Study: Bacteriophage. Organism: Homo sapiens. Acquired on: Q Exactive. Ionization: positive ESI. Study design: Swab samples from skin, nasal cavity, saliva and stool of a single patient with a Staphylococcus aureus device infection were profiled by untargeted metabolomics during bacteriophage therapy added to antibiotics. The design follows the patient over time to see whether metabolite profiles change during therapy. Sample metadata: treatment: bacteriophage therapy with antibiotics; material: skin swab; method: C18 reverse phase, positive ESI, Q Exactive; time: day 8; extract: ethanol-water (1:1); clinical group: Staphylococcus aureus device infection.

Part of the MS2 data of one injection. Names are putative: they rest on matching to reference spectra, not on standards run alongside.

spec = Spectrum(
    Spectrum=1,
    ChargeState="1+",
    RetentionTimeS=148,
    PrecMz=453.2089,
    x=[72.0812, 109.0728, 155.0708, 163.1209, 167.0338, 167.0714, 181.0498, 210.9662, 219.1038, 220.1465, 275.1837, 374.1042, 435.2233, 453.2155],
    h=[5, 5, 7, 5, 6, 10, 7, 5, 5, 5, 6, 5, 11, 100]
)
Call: Not annotated.

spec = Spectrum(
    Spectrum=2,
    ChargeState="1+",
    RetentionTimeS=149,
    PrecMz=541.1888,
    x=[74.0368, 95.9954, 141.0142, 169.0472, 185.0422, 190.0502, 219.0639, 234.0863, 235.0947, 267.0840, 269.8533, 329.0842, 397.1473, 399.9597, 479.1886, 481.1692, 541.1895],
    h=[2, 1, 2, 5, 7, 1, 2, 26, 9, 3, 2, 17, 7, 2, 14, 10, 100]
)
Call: Likely formula C23H34O13 ([M+Na]+, ion C23H34NaO13+). Class: Saccharolipids.
Possible structures for C23H34O13 [M+Na]+ (probability): COc1cc(CCCO)cc(OC)c1OC1OC(COC(=O)CC(C)(O)CC(=O)O)C(O)C(O)C1O (in silico), p=0.21 | other, p=0.79
Fragment ions: 541.1895 C23H34NaO13+ precursor | 481.1692 C21H30NaO11+ | 479.1886 C22H32NaO10+ | 397.1473 C17H26NaO9+ | 329.0842 C12H18NaO9+ | 267.0840 C11H16NaO6+ | 235.0947 C11H16NaO4+ | 234.0863 C11H15NaO4+• | 185.0422 C6H10NaO5+ | 169.0472 C6H10NaO4+

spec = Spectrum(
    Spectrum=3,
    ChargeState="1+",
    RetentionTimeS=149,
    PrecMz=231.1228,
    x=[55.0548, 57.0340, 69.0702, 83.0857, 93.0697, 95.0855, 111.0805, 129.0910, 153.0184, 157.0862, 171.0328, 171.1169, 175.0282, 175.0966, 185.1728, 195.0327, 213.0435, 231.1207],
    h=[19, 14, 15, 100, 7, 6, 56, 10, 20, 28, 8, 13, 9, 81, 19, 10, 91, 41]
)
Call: Ion formula C11H19O5+; adduct and structure open.
Possible structures for C11H18O5 [M+H]+ (probability): 8-(oxiran-2-ylmethoxy)-8-oxooctanoic acid, O=C(O)CCCCCCC(=O)OCC1CO1, p=0.26 | other, p=0.74
Fragment ions: 231.1207 C11H19O5+ precursor | 175.0966 C8H15O4+ | 157.0862 C8H13O3+ | 129.0910 C7H13O2+ | 111.0805 C7H11O+ | 95.0855 C7H11+ | 93.0697 C7H9+ | 83.0857 C6H11+ | 69.0702 C5H9+ | 57.0340 C3H5O+ | 55.0548 C4H7+

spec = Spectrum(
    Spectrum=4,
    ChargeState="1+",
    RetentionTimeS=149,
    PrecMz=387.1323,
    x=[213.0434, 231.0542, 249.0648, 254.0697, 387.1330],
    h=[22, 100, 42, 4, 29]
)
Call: No confident match or formula.

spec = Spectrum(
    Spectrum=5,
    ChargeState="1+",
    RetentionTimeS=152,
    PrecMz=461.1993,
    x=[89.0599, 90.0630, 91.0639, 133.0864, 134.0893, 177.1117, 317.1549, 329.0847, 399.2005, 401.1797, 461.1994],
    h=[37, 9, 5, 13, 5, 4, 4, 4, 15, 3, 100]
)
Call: Not annotated.

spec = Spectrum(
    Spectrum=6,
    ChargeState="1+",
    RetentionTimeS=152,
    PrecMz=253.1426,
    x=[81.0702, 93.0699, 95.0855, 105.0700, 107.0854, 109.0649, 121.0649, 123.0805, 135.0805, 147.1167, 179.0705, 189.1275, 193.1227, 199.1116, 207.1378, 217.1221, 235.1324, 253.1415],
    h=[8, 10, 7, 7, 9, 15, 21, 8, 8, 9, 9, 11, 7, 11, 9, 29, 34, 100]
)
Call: No confident match or formula.

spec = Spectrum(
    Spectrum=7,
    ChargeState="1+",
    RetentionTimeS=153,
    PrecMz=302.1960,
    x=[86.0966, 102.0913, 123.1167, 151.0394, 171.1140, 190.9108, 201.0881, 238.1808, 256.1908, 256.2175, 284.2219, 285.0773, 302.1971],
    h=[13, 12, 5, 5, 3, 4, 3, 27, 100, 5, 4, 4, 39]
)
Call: Likely formula C15H27NO5 ([M+H]+, ion C15H28NO5+).
Fragment ions: 302.1971 C15H28NO5+ precursor | 256.1908 C14H26NO3+ | 238.1808 C14H24NO2+ | 151.0394 C8H7O3+ | 123.1167 C9H15+ | 102.0913 C5H12NO+ | 86.0966 C5H12N+

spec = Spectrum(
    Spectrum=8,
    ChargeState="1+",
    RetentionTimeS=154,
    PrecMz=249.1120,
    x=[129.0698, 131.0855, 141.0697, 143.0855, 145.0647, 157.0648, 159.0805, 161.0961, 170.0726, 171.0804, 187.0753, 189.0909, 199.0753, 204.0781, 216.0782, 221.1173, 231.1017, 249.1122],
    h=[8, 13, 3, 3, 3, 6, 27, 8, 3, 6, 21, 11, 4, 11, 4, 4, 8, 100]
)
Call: Ion formula C14H17O4+; adduct and structure open.
Fragment ions: 249.1122 C14H17O4+ precursor | 231.1017 C14H15O3+ | 221.1173 C13H17O3+ | 216.0782 C13H12O3+• | 204.0781 C12H12O3+• | 199.0753 C13H11O2+ | 189.0909 C12H13O2+ | 187.0753 C12H11O2+ | 171.0804 C12H11O+ | 170.0726 C12H10O+• | 161.0961 C11H13O+ | 159.0805 C11H11O+ | 157.0648 C11H9O+ | 145.0647 C10H9O+ | 143.0855 C11H11+ | 141.0697 C11H9+ | 131.0855 C10H11+ | 129.0698 C10H9+

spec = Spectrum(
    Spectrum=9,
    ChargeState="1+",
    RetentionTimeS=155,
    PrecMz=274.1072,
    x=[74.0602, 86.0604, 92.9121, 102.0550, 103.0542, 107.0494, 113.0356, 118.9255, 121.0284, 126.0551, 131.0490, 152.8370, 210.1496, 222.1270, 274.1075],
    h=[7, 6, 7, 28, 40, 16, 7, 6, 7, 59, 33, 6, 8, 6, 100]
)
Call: Ion formula C15H16NO4+; adduct and structure open.
Possible structures for C15H15NO4 [M+H]+ (probability): Cc1cc(O)cc(=O)n1C(Cc1ccccc1)C(=O)O, p=0.18 | Cc1c(O)c(=O)ccn1C(Cc1ccccc1)C(=O)O, p=0.16 | other, p=0.66
Fragment ions: 274.1075 C15H16NO4+ precursor | 131.0490 C9H7O+ | 126.0551 C6H8NO2+ | 121.0284 C7H5O2+ | 107.0494 C7H7O+ | 103.0542 C8H7+ | 102.0550 C4H8NO2+ | 86.0604 C4H8NO+ | 74.0602 C3H8NO+

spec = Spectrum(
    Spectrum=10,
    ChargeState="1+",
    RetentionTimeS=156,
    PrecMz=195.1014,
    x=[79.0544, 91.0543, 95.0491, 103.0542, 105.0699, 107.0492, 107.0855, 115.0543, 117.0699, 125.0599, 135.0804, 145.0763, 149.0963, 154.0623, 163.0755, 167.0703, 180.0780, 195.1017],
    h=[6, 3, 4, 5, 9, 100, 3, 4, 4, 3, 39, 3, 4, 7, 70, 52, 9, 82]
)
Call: Ion formula C11H15O3+; adduct and structure open.
Fragment ions: 195.1017 C11H15O3+ precursor | 167.0703 C9H11O3+ | 163.0755 C10H11O2+ | 149.0963 C10H13O+ | 135.0804 C9H11O+ | 107.0492 C7H7O+ | 105.0699 C8H9+ | 103.0542 C8H7+ | 79.0544 C6H7+

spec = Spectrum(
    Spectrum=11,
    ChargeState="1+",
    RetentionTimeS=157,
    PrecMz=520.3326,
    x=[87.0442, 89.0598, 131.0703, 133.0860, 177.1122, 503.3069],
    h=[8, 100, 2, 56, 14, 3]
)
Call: undecaethylene glycol, C22H46O12, [M+NH4]+, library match (level 2). SMILES C(COCCOCCOCCOCCO)OCCOCCOCCOCCOCCOCCO. Belongs to Organooxygen compounds.
Fragment ions: 503.3069 C22H47O12+ | 177.1122 C8H17O4+ (piece *CCOCCOCCOCCO) | 133.0860 C6H13O3+ (piece *CCOCCOCCO) | 131.0703 C6H11O3+ | 89.0598 C4H9O2+ (piece *CCOCCO) | 87.0442 C4H7O2+

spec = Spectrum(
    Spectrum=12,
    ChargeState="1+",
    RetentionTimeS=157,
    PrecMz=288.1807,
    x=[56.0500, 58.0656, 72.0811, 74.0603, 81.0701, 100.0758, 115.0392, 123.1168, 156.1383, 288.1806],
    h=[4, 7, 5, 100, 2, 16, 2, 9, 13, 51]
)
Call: Likely formula C14H25NO5 ([M+H]+, ion C14H26NO5+).
Possible structures for C14H25NO5 [M+H]+ (probability): COC(=O)CCC(=O)OC1CC(C)(C)N(O)C(C)(C)C1, p=0.16 | CC1(C)CC(OC(=O)CCCC(=O)O)CC(C)(C)N1O (in silico), p=0.11 | CC(CC(=O)O)C(=O)OC1CC(C)(C)N(O)C(C)(C)C1, p=0.04 | other, p=0.69
Fragment ions: 288.1806 C14H26NO5+ precursor | 156.1383 C9H18NO+ | 123.1168 C9H15+ | 100.0758 C5H10NO+ | 74.0603 C3H8NO+ | 72.0811 C4H10N+ | 58.0656 C3H8N+

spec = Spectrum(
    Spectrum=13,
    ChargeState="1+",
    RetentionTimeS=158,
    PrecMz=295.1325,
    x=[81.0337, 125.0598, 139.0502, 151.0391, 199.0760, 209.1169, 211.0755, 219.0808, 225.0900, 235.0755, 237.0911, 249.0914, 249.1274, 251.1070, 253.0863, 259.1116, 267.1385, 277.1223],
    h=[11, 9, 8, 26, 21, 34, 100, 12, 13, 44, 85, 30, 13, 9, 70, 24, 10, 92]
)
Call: Ion formula C19H19O3+; adduct and structure open.
Fragment ions: 277.1223 C19H17O2+ | 267.1385 C18H19O2+ | 259.1116 C19H15O+ | 253.0863 C16H13O3+ | 251.1070 C17H15O2+ | 249.1274 C18H17O+ | 249.0914 C17H13O2+ | 237.0911 C16H13O2+ | 235.0755 C16H11O2+ | 219.0808 C16H11O+ | 211.0755 C14H11O2+ | 199.0760 C13H11O2+ | 151.0391 C8H7O3+ | 125.0598 C7H9O2+ | 81.0337 C5H5O+

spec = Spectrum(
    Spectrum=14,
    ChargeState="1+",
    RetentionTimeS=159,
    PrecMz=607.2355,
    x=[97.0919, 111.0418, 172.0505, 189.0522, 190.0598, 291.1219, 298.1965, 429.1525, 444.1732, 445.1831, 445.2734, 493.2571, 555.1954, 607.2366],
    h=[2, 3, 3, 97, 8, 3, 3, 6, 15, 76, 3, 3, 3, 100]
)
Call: Likely formula C28H40O13 ([M+Na]+, ion C28H40NaO13+). Class: Lignan glycosides.
Possible structures for C28H40O13 [M+Na]+ (probability): COc1cc(CC(CO)C(CO)Cc2cc(OC)c(OC3OC(CO)C(O)C(O)C3O)c(OC)c2)cc(OC)c1O, p=0.45 | COCC(Cc1cc(OC)c(O)c(OC)c1)C(COC1OC(CO)C(O)C(O)C1O)Cc1cc(O)c(O)c(OC)c1, p=0.04 | COc1cc(CC(CO)C(COC2OC(CO)C(O)C(O)C2O)Cc2cc(OC)c(O)c(OC)c2)cc(OC)c1O, p=0.03 | other, p=0.48
Fragment ions: 607.2366 C28H40NaO13+ precursor | 445.1831 C22H30NaO8+ | 429.1525 C21H26NaO8+ | 189.0522 C9H10NaO3+

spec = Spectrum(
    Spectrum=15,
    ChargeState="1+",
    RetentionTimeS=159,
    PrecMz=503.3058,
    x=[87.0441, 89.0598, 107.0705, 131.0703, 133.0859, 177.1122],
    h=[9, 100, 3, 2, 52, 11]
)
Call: [M+H]+, C22H46O12, OCCOCCOCCOCCOCCOCCOCCOCCOCCOCCOCCO, undecaethylene glycol [level 2]. Class: Organic oxygen compounds / Organooxygen compounds.
Fragment ions: 177.1122 C8H17O4+ (piece *CCOCCOCCOCCO) | 133.0859 C6H13O3+ (piece *CCOCCOCCO) | 131.0703 C6H11O3+ | 107.0705 C4H11O3+ (piece *OCCOCCO) | 89.0598 C4H9O2+ (piece *CCOCCO) | 87.0441 C4H7O2+

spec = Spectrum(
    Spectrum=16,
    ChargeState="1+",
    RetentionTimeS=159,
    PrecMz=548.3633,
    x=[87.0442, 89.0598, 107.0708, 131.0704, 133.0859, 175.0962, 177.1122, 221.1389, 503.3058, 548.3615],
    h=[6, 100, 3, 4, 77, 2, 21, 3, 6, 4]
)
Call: Likely formula C24H50O12 ([M+NH4]+, ion C24H54NO12+). Class: Organooxygen compounds.
Possible structures for C24H50O12 [M+NH4]+ (probability): CCOCCOCCOCCOCCOCCOCCOCCOCCOCCOCCOCCO (in silico), p=0.13 | other, p=0.87
Fragment ions: 548.3615 C24H54NO12+ precursor | 503.3058 C22H47O12+ | 177.1122 C8H17O4+ | 133.0859 C6H13O3+ | 131.0704 C6H11O3+ | 89.0598 C4H9O2+ | 87.0442 C4H7O2+

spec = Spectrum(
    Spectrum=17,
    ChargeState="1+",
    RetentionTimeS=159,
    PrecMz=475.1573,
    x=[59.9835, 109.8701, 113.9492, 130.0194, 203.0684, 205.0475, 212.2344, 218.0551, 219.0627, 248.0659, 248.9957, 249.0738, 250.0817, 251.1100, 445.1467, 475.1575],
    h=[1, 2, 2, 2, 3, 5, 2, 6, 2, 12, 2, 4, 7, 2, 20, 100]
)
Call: Likely formula C22H28O10 ([M+Na]+, ion C22H28NaO10+).
Possible structures for C22H28O10 [M+Na]+ (probability): COc1cc(C(O)C(CO)Oc2c(OC)cc(C(=O)CCO)cc2OC)cc(OC)c1O (in silico), p=0.11 | COc1cc(C(O)C(CO)Oc2c(OC)cc(C3OC3CO)cc2OC)cc(OC)c1O (in silico), p=0.03 | other, p=0.86
Fragment ions: 475.1575 C22H28NaO10+ precursor | 445.1467 C21H26NaO9+ | 250.0817 C11H15NaO5+• | 249.0738 C11H14NaO5+ | 248.0659 C11H13NaO5+• | 219.0627 C10H12NaO4+ | 218.0551 C10H11NaO4+• | 205.0475 C9H10NaO4+ | 203.0684 C10H12NaO3+

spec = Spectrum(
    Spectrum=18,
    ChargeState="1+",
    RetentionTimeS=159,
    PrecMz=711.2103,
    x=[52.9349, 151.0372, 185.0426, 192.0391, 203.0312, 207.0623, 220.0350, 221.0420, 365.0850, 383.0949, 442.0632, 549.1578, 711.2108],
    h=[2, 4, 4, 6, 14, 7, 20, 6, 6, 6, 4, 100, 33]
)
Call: Likely formula C30H40O18 ([M+Na]+, ion C30H40NaO18+). Class: Tannins.
Possible structures for C30H40O18 [M+Na]+ (probability): COc1cc(OC2OC(COC(=O)c3cc(OC)c(OC4OC(CO)C(O)C(O)C4O)c(OC)c3)C(O)C(O)C2O)cc(OC)c1OC (in silico), p=0.13 | COc1cc(C(=O)OCC2OC(Oc3c(OC)cc(CO)cc3OC)C(O)C(O)C2O)cc(OC)c1OC1OC(CO)C(O)C(O)C1O (in silico), p=0.08 | other, p=0.79
Fragment ions: 711.2108 C30H40NaO18+ precursor | 549.1578 C24H30NaO13+ | 383.0949 C15H20NaO10+ | 365.0850 C15H18NaO9+ | 221.0420 C9H10NaO5+ | 220.0350 C9H9NaO5+• | 207.0623 C9H12NaO4+ | 203.0312 C9H8NaO4+

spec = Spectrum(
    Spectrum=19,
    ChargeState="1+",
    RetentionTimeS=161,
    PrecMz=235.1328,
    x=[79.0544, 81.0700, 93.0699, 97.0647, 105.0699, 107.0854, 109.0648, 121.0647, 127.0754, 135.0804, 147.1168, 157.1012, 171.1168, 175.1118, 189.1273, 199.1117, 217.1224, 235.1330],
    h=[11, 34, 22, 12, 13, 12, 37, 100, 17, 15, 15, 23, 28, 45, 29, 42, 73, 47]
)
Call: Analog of Rupestonic acid (C=C(C(=O)O)C1CCC(C)C2CC(=O)C(C)=C2C1); mass difference -14.0157, -CH2. Likely C14H18O3, observed as [M+H]+. Most simply one CH2 fewer (demethylated form or lower homolog), position undetermined. The formula is firmer than the structure.
Fragment ions: 235.1330 C14H19O3+ precursor | 217.1224 C14H17O2+ | 199.1117 C14H15O+ | 189.1273 C13H17O+ | 175.1118 C12H15O+ | 171.1168 C13H15+ | 157.1012 C12H13+ | 147.1168 C11H15+ | 135.0804 C9H11O+ | 121.0647 C8H9O+ | 109.0648 C7H9O+ | 107.0854 C8H11+ | 105.0699 C8H9+ | 97.0647 C6H9O+ | 93.0699 C7H9+ | 81.0700 C6H9+ | 79.0544 C6H7+

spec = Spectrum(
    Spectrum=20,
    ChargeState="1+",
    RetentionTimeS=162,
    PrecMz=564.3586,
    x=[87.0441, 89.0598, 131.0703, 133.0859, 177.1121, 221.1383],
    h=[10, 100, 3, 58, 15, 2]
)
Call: Putatively dodecaethylene glycol (C24H50O13, [M+NH4]+): OCCOCCOCCOCCOCCOCCOCCOCCOCCOCCOCCOCCO. Class: Organic oxygen compounds / Organooxygen compounds.
Fragment ions: 221.1383 C10H21O5+ (piece *CCOCCOCCOCCOCCO) | 177.1121 C8H17O4+ (piece *CCOCCOCCOCCO) | 133.0859 C6H13O3+ (piece *CCOCCOCCO) | 131.0703 C6H11O3+ | 89.0598 C4H9O2+ (piece *CCOCCO) | 87.0441 C4H7O2+

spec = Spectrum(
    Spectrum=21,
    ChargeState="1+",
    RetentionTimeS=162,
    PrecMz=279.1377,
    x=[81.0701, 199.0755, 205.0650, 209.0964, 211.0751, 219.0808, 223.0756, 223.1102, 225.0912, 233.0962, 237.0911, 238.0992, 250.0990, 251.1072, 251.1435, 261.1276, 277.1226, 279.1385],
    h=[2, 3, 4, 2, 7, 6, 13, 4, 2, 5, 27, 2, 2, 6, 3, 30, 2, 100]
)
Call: Ion formula C19H19O2+; adduct and structure open.
Fragment ions: 279.1385 C19H19O2+ precursor | 261.1276 C19H17O+ | 251.1435 C18H19O+ | 251.1072 C17H15O2+ | 237.0911 C16H13O2+ | 233.0962 C17H13O+ | 225.0912 C15H13O2+ | 223.0756 C15H11O2+ | 219.0808 C16H11O+ | 211.0751 C14H11O2+ | 209.0964 C15H13O+ | 205.0650 C15H9O+ | 199.0755 C13H11O2+ | 81.0701 C6H9+

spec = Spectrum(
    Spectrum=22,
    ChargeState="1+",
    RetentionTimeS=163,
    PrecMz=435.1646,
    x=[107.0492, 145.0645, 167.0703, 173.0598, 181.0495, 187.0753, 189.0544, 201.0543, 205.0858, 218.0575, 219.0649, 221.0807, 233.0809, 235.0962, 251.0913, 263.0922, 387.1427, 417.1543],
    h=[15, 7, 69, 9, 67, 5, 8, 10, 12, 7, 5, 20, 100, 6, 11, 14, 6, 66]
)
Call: Likely formula C22H26O9 ([M+H]+, ion C22H27O9+). Class: Furanoid lignans.
Possible structures for C22H26O9 [M+H]+ (probability): Ciwujiatone, COc1cc(C(=O)C2COC(c3cc(OC)c(O)c(OC)c3)C2CO)cc(OC)c1O, p=0.45 | COc1cc(C2OCC3C2COC3(O)c2cc(OC)c(O)c(OC)c2)cc(OC)c1O (in silico), p=0.03 | other, p=0.52
Fragment ions: 417.1543 C22H25O8+ | 263.0922 C14H15O5+ | 251.0913 C13H15O5+ | 235.0962 C13H15O4+ | 233.0809 C13H13O4+ | 221.0807 C12H13O4+ | 219.0649 C12H11O4+ | 205.0858 C12H13O3+ | 201.0543 C12H9O3+ | 189.0544 C11H9O3+ | 187.0753 C12H11O2+ | 181.0495 C9H9O4+ | 173.0598 C11H9O2+ | 167.0703 C9H11O3+ | 145.0645 C10H9O+ | 107.0492 C7H7O+

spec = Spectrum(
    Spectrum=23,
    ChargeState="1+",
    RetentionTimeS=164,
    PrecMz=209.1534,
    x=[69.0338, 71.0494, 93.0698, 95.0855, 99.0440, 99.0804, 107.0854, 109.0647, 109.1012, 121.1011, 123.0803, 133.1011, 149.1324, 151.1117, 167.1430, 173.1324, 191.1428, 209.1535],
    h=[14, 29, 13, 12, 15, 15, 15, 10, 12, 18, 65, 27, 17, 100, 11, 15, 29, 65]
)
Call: Ion formula C13H21O2+; adduct and structure open.
Fragment ions: 209.1535 C13H21O2+ precursor | 191.1428 C13H19O+ | 173.1324 C13H17+ | 167.1430 C11H19O+ | 151.1117 C10H15O+ | 149.1324 C11H17+ | 133.1011 C10H13+ | 123.0803 C8H11O+ | 121.1011 C9H13+ | 109.1012 C8H13+ | 109.0647 C7H9O+ | 107.0854 C8H11+ | 99.0804 C6H11O+ | 99.0440 C5H7O2+ | 95.0855 C7H11+ | 93.0698 C7H9+ | 71.0494 C4H7O+ | 69.0338 C4H5O+

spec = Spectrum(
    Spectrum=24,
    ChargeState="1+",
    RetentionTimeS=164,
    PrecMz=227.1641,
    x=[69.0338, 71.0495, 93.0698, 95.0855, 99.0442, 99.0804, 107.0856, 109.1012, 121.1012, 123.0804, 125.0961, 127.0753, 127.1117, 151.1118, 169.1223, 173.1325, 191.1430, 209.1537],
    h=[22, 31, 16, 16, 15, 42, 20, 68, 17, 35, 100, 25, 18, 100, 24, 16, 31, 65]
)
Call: Likely formula C13H22O3 ([M+H]+, ion C13H23O3+).
Possible structures for C13H22O3 [M+H]+ (probability): 6,6-dimethyl-2,5,10-undecanetrione, CC(=O)CCCC(C)(C)C(=O)CCC(C)=O, p=0.16 | other, p=0.84
Fragment ions: 209.1537 C13H21O2+ | 191.1430 C13H19O+ | 173.1325 C13H17+ | 169.1223 C10H17O2+ | 151.1118 C10H15O+ | 127.1117 C8H15O+ | 127.0753 C7H11O2+ | 125.0961 C8H13O+ | 123.0804 C8H11O+ | 121.1012 C9H13+ | 109.1012 C8H13+ | 107.0856 C8H11+ | 99.0804 C6H11O+ | 99.0442 C5H7O2+ | 95.0855 C7H11+ | 93.0698 C7H9+ | 71.0495 C4H7O+ | 69.0338 C4H5O+

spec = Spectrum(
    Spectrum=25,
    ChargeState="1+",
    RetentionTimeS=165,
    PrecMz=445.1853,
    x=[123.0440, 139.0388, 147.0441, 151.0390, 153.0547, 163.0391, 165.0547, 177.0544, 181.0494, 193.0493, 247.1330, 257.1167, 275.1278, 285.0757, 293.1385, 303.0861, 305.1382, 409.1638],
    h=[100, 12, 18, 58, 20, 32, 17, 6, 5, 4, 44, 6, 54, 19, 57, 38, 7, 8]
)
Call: Ion formula C24H29O8+; adduct and structure open. Class: Flavonoids.
Fragment ions: 409.1638 C24H25O6+ | 305.1382 C17H21O5+ | 303.0861 C16H15O6+ | 293.1385 C16H21O5+ | 285.0757 C16H13O5+ | 275.1278 C16H19O4+ | 257.1167 C16H17O3+ | 247.1330 C15H19O3+ | 193.0493 C10H9O4+ | 181.0494 C9H9O4+ | 177.0544 C10H9O3+ | 165.0547 C9H9O3+ | 163.0391 C9H7O3+ | 153.0547 C8H9O3+ | 151.0390 C8H7O3+ | 147.0441 C9H7O2+ | 139.0388 C7H7O3+ | 123.0440 C7H7O2+

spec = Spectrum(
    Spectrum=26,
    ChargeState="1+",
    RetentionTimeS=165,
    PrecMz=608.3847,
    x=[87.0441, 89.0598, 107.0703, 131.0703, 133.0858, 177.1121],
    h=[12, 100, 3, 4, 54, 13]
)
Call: [M+NH4]+ of C26H54O14. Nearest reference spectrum HO-PEG13-OH, OCCOCCOCCOCCOCCOCCOCCOCCOCCOCCOCCOCCOCCO; the fit is partial, so an isomer is as likely.
Fragment ions: 177.1121 C8H17O4+ | 133.0858 C6H13O3+ | 89.0598 C4H9O2+ | 87.0441 C4H7O2+

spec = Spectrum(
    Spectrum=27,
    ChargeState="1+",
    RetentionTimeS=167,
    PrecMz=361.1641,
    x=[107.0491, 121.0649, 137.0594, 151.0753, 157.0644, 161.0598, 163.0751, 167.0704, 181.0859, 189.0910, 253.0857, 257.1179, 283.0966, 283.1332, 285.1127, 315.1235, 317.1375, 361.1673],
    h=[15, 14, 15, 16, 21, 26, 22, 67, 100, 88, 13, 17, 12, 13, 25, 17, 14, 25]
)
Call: Ion formula C20H25O6+; adduct and structure open.
Fragment ions: 361.1673 C20H25O6+ precursor | 317.1375 C18H21O5+ | 315.1235 C18H19O5+ | 285.1127 C17H17O4+ | 283.1332 C18H19O3+ | 283.0966 C17H15O4+ | 257.1179 C16H17O3+ | 189.0910 C12H13O2+ | 181.0859 C10H13O3+ | 167.0704 C9H11O3+ | 163.0751 C10H11O2+ | 161.0598 C10H9O2+ | 157.0644 C11H9O+ | 151.0753 C9H11O2+ | 137.0594 C8H9O2+ | 121.0649 C8H9O+ | 107.0491 C7H7O+

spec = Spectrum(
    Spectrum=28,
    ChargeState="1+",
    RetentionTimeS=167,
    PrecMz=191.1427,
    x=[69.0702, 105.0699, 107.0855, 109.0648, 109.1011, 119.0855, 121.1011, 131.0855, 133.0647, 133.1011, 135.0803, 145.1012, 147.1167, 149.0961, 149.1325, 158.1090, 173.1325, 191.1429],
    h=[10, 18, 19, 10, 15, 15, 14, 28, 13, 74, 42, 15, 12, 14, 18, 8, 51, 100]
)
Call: Ion formula C13H19O+; adduct and structure open.
Fragment ions: 191.1429 C13H19O+ precursor | 173.1325 C13H17+ | 158.1090 C12H14+• | 149.1325 C11H17+ | 149.0961 C10H13O+ | 147.1167 C11H15+ | 145.1012 C11H13+ | 135.0803 C9H11O+ | 133.1011 C10H13+ | 133.0647 C9H9O+ | 131.0855 C10H11+ | 121.1011 C9H13+ | 119.0855 C9H11+ | 109.1011 C8H13+ | 109.0648 C7H9O+ | 107.0855 C8H11+ | 105.0699 C8H9+ | 69.0702 C5H9+

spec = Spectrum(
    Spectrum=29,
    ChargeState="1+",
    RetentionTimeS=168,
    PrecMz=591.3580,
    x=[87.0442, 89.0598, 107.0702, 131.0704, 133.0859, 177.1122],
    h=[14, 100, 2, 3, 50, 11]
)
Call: Neutral formula C26H54O14 ([M+H]+); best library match HO-PEG13-OH, SMILES OCCOCCOCCOCCOCCOCCOCCOCCOCCOCCOCCOCCOCCO.
Fragment ions: 177.1122 C8H17O4+ (piece *CCOCCOCCOCCO) | 133.0859 C6H13O3+ (piece *CCOCCOCCO) | 131.0704 C6H11O3+ | 89.0598 C4H9O2+ (piece *CCOCCO) | 87.0442 C4H7O2+
